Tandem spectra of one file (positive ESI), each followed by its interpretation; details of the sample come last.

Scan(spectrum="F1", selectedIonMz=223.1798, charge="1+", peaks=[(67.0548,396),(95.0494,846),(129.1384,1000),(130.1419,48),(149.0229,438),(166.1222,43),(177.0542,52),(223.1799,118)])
Ion C13H23N2O+, likely [M+H]+ of C13H22N2O; structure open. RT = 95 s.
Fragment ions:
  m/z 67.0548 C5H7+ loss of C8H16N2O
  m/z 95.0494 C6H7O+ loss of C7H16N2
  m/z 129.1384 C7H17N2+ loss of C6H6O
  m/z 166.1222 C10H16NO+ loss of C3H7N
  m/z 223.1799 C13H23N2O+ precursor
Structure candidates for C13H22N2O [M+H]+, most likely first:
  0.28 Nigragillin, CC=CC=CC(=O)N1CC(C)N(C)CC1C
  0.10 1-(2,4,6-trimethylpiperazin-1-yl)hexa-2,4-dien-1-one, CC=CC=CC(=O)N1C(C)CN(C)CC1C
  0.62 something else

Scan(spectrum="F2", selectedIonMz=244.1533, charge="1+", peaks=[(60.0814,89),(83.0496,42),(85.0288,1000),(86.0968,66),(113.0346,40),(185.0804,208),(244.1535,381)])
The ion is C12H22NO4+. Likely class: Fatty Acyls. RT = 96 s.
Fragment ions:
  m/z 60.0814 C3H10N+ loss of C9H12O4
  m/z 83.0496 C5H7O+ loss of C7H15NO3
  m/z 85.0288 C4H5O2+ loss of C8H17NO2
  m/z 86.0968 C5H12N+ loss of C7H10O4
  m/z 185.0804 C9H13O4+ loss of C3H9N
  m/z 244.1535 C12H22NO4+ precursor

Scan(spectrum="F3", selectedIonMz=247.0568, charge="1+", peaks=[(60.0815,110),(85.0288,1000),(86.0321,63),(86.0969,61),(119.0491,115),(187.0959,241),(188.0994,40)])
Ion C8H16KO6+, likely [M+K]+ of C8H16O6; structure open. Likely class: Organooxygen compounds. Another ion of the same compound would help confirm this. RT = 97 s.
Fragment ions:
  m/z 85.0288 C4H5O2+ loss of C4H11KO4
  m/z 119.0491 C8H7O+ loss of H9KO5

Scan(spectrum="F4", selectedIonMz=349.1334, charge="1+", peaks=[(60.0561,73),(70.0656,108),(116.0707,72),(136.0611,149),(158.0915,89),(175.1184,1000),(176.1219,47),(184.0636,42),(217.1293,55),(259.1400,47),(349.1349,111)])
Ion C12H21N4O8+, likely [M+H]+ of C12H20N4O8; structure open. Likely class: Carboxylic acids and derivatives. RT = 94 s.
Fragment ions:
  m/z 70.0656 C4H8N+
  m/z 116.0707 C5H10NO2+
  m/z 136.0611 C4H10NO4+
  m/z 158.0915 C6H12N3O2+ loss of C6H9NO6
  m/z 175.1184 C6H15N4O2+ loss of C6H6O6
  m/z 217.1293 C8H17N4O3+ loss of C4H4O5
  m/z 259.1400 C10H19N4O4+ loss of C2H2O4
  m/z 349.1349 C12H21N4O8+ precursor
Structure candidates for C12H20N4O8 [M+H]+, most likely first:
  0.12 NC(N)=NCCCC(N)C(=O)OC(=O)CC(O)(CC(=O)O)C(=O)O
  0.06 NC(N)=NCCCC(N)C(=O)OC(CC(=O)O)(CC(=O)O)C(=O)O
  0.05 N2-(2-Carboxymethyl-2-hydroxysuccinoyl)arginine, COC(=O)C(O)(CC(=O)O)C(=O)NC(CCCNC(=N)N)C(=O)O
  0.77 something else

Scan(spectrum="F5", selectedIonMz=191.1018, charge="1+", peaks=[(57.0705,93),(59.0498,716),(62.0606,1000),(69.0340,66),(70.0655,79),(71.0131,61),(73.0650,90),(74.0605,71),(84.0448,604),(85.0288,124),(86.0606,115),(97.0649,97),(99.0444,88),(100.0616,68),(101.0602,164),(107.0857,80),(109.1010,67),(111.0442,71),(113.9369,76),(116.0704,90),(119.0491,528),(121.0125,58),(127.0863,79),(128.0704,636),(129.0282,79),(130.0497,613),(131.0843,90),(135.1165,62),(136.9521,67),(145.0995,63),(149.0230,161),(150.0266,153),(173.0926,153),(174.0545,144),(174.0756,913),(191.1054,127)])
Ion C7H15N2O4+, likely [M+H]+ of C7H14N2O4; structure open. Likely class: Carboxylic acids and derivatives. RT = 105 s.
Fragment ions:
  m/z 57.0705 C4H9+ loss of C3H6N2O4
  m/z 59.0498 C3H7O+ loss of C4H8N2O3
  m/z 62.0606 C2H8NO+ loss of C5H7NO3
  m/z 69.0340 C4H5O+ loss of C3H10N2O3
  m/z 70.0655 C4H8N+ loss of C3H7NO4
  m/z 71.0131 C3H3O2+ loss of C4H12N2O2
  m/z 73.0650 C4H9O+ loss of C3H6N2O3
  m/z 74.0605 C3H8NO+ loss of C4H7NO3
  m/z 84.0448 C4H6NO+ loss of C3H9NO3
  m/z 85.0288 C4H5O2+ loss of C3H10N2O2
  m/z 86.0606 C4H8NO+ loss of C3H7NO3
  m/z 97.0649 C6H9O+ loss of CH6N2O3
  m/z 99.0444 C5H7O2+ loss of C2H8N2O2
  m/z 101.0602 C5H9O2+ loss of C2H6N2O2
  m/z 111.0442 C6H7O2+ loss of CH8N2O2
  m/z 116.0704 C5H10NO2+ loss of C2H5NO2
  m/z 127.0863 C6H11N2O+ loss of CH2O2 + H2O
  m/z 128.0704 C6H10NO2+ loss of CH5NO2
  m/z 130.0497 C5H8NO3+ loss of C2H7NO
  m/z 173.0926 C7H13N2O3+ loss of H2O
  m/z 174.0756 C7H12NO4+ loss of NH3
Structure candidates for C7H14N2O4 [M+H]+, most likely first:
  0.07 n5-(2-hydroxyethyl)-l-glutamine, NC(CCC(=O)NCCO)C(=O)O
  0.06 2-amino-5-(2-aminoethoxy)-5-oxopentanoic acid, NCCOC(=O)CCC(N)C(=O)O
  0.87 something else

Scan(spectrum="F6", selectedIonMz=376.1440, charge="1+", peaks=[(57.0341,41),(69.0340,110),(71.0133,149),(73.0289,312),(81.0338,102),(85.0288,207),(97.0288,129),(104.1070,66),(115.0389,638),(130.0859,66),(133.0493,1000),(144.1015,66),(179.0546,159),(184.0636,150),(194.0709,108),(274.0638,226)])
Ion C12H26NO12+, likely [M+NH4]+ of C12H22O12; structure open. RT = 95 s.
Fragment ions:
  m/z 57.0341 C3H5O+
  m/z 69.0340 C4H5O+
  m/z 71.0133 C3H3O2+
  m/z 73.0289 C3H5O2+
  m/z 81.0338 C5H5O+
  m/z 85.0288 C4H5O2+
  m/z 97.0288 C5H5O2+
  m/z 115.0389 C5H7O3+
  m/z 133.0493 C5H9O4+
  m/z 179.0546 C6H11O6+ loss of C6H15NO6
Structure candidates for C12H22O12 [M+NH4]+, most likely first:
  0.18 Lactobionic acid, O=C(O)C(O)C(O)C(OC1OC(CO)C(O)C(O)C1O)C(O)CO
  0.03 O=C(O)C(O)C(O)C(OC1OC(O)C(CO)C(O)C1O)C(O)CO
  0.79 something else

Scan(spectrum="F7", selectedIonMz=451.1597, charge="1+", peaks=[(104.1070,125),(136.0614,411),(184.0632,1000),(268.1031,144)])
No annotation. RT = 89 s

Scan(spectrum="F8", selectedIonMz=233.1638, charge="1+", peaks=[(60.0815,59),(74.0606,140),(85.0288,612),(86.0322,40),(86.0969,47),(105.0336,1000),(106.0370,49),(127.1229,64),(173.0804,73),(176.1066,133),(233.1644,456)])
Ion C14H21N2O+, likely [M+H]+ of C14H20N2O; structure open. Likely class: Benzene and substituted derivatives. RT = 97 s.
Fragment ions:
  m/z 60.0815 C3H10N+ loss of C11H11NO
  m/z 74.0606 C3H8NO+ loss of C11H13N
  m/z 86.0969 C5H12N+ loss of C9H9NO
  m/z 105.0336 C7H5O+ loss of C7H16N2
  m/z 127.1229 C7H15N2+ loss of C7H6O
  m/z 176.1066 C11H14NO+ loss of C3H7N
  m/z 233.1644 C14H21N2O+ precursor

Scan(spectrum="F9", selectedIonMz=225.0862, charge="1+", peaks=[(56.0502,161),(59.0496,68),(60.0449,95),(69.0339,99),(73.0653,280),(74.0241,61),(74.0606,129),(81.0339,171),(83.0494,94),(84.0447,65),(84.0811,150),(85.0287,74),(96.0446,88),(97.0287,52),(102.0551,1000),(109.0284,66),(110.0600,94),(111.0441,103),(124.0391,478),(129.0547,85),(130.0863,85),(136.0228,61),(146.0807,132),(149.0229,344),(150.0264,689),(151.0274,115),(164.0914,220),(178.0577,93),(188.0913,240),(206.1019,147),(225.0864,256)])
The ion is C10H13N2O4+. Likely class: Carboxylic acids and derivatives. RT = 92 s.
Fragment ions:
  m/z 56.0502 C3H6N+ loss of C7H7NO4
  m/z 59.0496 C3H7O+ loss of C7H6N2O3
  m/z 60.0449 C2H6NO+ loss of C8H7NO3
  m/z 69.0339 C4H5O+ loss of C6H8N2O3
  m/z 73.0653 C4H9O+ loss of C6H4N2O3
  m/z 74.0241 C2H4NO2+ loss of C8H9NO2
  m/z 74.0606 C3H8NO+ loss of C7H5NO3
  m/z 81.0339 C5H5O+ loss of C5H8N2O3
  m/z 83.0494 C5H7O+ loss of C5H6N2O3
  m/z 84.0447 C4H6NO+ loss of C6H7NO3
  m/z 84.0811 C5H10N+ loss of C5H3NO4
  m/z 85.0287 C4H5O2+ loss of C6H8N2O2
  m/z 96.0446 C5H6NO+ loss of C5H7NO3
  m/z 97.0287 C5H5O2+ loss of C5H8N2O2
  m/z 102.0551 C4H8NO2+ loss of C6H5NO2
  m/z 109.0284 C6H5O2+ loss of C4H8N2O2
  m/z 110.0600 C6H8NO+ loss of C4H5NO3
  m/z 111.0441 C6H7O2+ loss of C4H6N2O2
  m/z 124.0391 C6H6NO2+ loss of C4H7NO2
  m/z 129.0547 C6H9O3+ loss of C4H4N2O
  m/z 149.0229 C8H5O3+ loss of C2H8N2O
  m/z 225.0864 C10H13N2O4+ precursor

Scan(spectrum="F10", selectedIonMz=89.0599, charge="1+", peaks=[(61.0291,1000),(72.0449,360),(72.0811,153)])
The ion is C4H9O2+. Possibly formed in the source. RT = 92 s.
Fragment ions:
  m/z 61.0291 C2H5O2+ loss of C2H4

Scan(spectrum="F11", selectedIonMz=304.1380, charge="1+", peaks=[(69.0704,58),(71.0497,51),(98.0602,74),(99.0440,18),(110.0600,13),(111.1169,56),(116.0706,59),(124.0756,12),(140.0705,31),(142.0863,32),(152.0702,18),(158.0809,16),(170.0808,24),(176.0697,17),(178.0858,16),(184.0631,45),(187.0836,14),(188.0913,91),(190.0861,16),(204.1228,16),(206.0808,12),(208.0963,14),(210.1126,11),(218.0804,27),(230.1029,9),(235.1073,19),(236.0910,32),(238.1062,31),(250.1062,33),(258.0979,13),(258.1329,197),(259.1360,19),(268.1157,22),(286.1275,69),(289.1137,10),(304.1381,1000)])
The ion is C13H22NO7+. Likely class: Carboxylic acids and derivatives. RT = 97 s.
Fragment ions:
  m/z 69.0704 C5H9+
  m/z 71.0497 C4H7O+
  m/z 98.0602 C5H8NO+
  m/z 99.0440 C5H7O2+
  m/z 110.0600 C6H8NO+ loss of C7H14O6
  m/z 111.1169 C8H15+ loss of C5H7NO7
  m/z 116.0706 C5H10NO2+ loss of C8H12O5
  m/z 124.0756 C7H10NO+ loss of C6H12O6
  m/z 140.0705 C7H10NO2+ loss of C6H12O5
  m/z 142.0863 C7H12NO2+ loss of C6H10O5
  m/z 152.0702 C8H10NO2+ loss of C5H12O5
  m/z 158.0809 C7H12NO3+ loss of C6H10O4
  m/z 170.0808 C8H12NO3+ loss of C5H10O4
  m/z 176.0697 C10H10NO2+ loss of C3H12O5
  m/z 178.0858 C10H12NO2+ loss of C3H10O5
  m/z 188.0913 C8H14NO4+ loss of C5H8O3
  m/z 190.0861 C11H12NO2+ loss of C2H10O5
  m/z 204.1228 C9H18NO4+ loss of C4H4O3
  m/z 206.0808 C11H12NO3+ loss of C2H10O4
  m/z 208.0963 C11H14NO3+ loss of C2H8O4
  m/z 210.1126 C11H16NO3+ loss of C2H6O4
  m/z 218.0804 C12H12NO3+ loss of CH10O4
  m/z 230.1029 C10H16NO5+ loss of C3H6O2
  m/z 236.0910 C12H14NO4+ loss of CH8O3
  m/z 238.1062 C12H16NO4+ loss of CH6O3
  m/z 250.1062 C13H16NO4+ loss of 3 H2O
  m/z 258.0979 C11H16NO6+ loss of C2H6O
  m/z 258.1329 C12H20NO5+ loss of CH2O2
  m/z 286.1275 C13H20NO6+ loss of H2O
  m/z 304.1381 C13H22NO7+ precursor

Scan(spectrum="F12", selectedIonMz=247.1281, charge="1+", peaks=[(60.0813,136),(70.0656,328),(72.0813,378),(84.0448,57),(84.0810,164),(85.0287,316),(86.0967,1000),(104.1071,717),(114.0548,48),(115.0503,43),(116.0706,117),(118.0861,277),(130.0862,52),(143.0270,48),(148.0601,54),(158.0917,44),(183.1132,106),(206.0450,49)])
Ion C10H19N2O5+, likely [M+H]+ of C10H18N2O5; structure open. Likely class: Carboxylic acids and derivatives. RT = 92 s.
Fragment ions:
  m/z 60.0813 C3H10N+ loss of C7H9NO5
  m/z 70.0656 C4H8N+ loss of C6H11NO5
  m/z 72.0813 C4H10N+ loss of C6H9NO5
  m/z 84.0448 C4H6NO+ loss of C6H13NO4
  m/z 84.0810 C5H10N+ loss of C5H9NO5
  m/z 85.0287 C4H5O2+ loss of C6H14N2O3
  m/z 86.0967 C5H12N+ loss of C5H7NO5
  m/z 104.1071 C5H14NO+ loss of C5H5NO4
  m/z 114.0548 C5H8NO2+ loss of C5H11NO3
  m/z 115.0503 C4H7N2O2+ loss of C6H12O3
  m/z 116.0706 C5H10NO2+ loss of C5H9NO3
  m/z 118.0861 C5H12NO2+ loss of C5H7NO3
  m/z 130.0862 C6H12NO2+ loss of C4H7NO3
  m/z 148.0601 C5H10NO4+ loss of C5H9NO
  m/z 183.1132 C9H15N2O2+ loss of CH2O2 + H2O

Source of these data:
Listed for the study as a whole: Bacteria, Fungi
MS platform: Q Exactive Plus
Study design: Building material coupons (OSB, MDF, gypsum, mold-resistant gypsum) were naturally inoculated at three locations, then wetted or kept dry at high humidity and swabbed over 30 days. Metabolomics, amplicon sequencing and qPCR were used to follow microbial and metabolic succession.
Material: building material coupon swab
Setting: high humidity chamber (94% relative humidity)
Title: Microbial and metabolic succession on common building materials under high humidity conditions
